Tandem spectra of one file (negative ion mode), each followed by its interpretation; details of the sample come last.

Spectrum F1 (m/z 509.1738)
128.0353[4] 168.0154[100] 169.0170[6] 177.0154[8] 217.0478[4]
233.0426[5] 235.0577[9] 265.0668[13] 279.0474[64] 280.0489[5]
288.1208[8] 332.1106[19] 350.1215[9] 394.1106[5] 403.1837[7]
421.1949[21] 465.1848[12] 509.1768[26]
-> Unassigned. Collision energy 27.5.

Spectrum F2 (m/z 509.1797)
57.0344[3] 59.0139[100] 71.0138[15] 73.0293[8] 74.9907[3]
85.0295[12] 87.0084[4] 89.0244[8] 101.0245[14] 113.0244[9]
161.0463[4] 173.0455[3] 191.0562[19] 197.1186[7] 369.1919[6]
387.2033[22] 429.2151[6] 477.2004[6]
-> Level 4: C21H34O12P-. Collision energy 27.5.
Peaks: 59.0139 C2H3O2- | 71.0138 C3H3O2- | 73.0293 C3H5O2- | 85.0295 C4H5O2- | 87.0084 C3H3O3- | 89.0244 C3H5O3- | 101.0245 C4H5O3- | 113.0244 C5H5O3- | 161.0463 C6H9O5- | 191.0562 C7H11O6- | 197.1186 C11H17O3- | 369.1919 C19H29O7- (C2H5O5P lost) | 387.2033 C19H31O8- (C2H3O4P lost) | 429.2151 C21H33O9- (HPO3 lost)

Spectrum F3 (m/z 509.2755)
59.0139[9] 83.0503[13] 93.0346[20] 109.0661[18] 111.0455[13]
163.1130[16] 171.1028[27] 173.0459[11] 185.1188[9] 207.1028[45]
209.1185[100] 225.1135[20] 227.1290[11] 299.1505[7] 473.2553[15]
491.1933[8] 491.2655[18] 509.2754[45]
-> Likely formula C27H42O9 ([M-H]-, ion C27H41O9-). Estimated probability 0.97. Collision energy 27.5.
Peaks: 59.0139 C2H3O2- | 83.0503 C5H7O- | 93.0346 C6H5O- | 109.0661 C7H9O- | 111.0455 C6H7O2- | 163.1130 C11H15O- | 171.1028 C9H15O3- | 173.0459 C7H9O5- | 185.1188 C10H17O3- | 207.1028 C12H15O3- | 209.1185 C12H17O3- | 225.1135 C12H17O4- | 227.1290 C12H19O4- | 299.1505 C15H23O6- | 473.2553 C27H37O7- (2 H2O lost) | 491.2655 C27H39O8- (H2O lost) | 509.2754 C27H41O9- precursor

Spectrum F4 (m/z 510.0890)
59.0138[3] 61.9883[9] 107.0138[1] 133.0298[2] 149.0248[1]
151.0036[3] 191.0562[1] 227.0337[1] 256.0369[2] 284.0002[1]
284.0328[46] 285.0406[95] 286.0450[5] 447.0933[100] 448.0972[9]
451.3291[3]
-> Not annotated. Collision energy 27.5.

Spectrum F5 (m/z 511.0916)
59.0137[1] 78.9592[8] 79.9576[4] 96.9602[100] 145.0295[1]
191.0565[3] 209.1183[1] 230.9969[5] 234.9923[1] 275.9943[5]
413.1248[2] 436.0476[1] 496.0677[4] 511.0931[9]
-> No confident match or formula. Collision energy 27.5.

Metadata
Source given for the study: Juncus setchuensis
MS platform: Q Exactive
Dataset: Reference metabolome of Juncus setchuensis, several tissues, redundant spectra removed
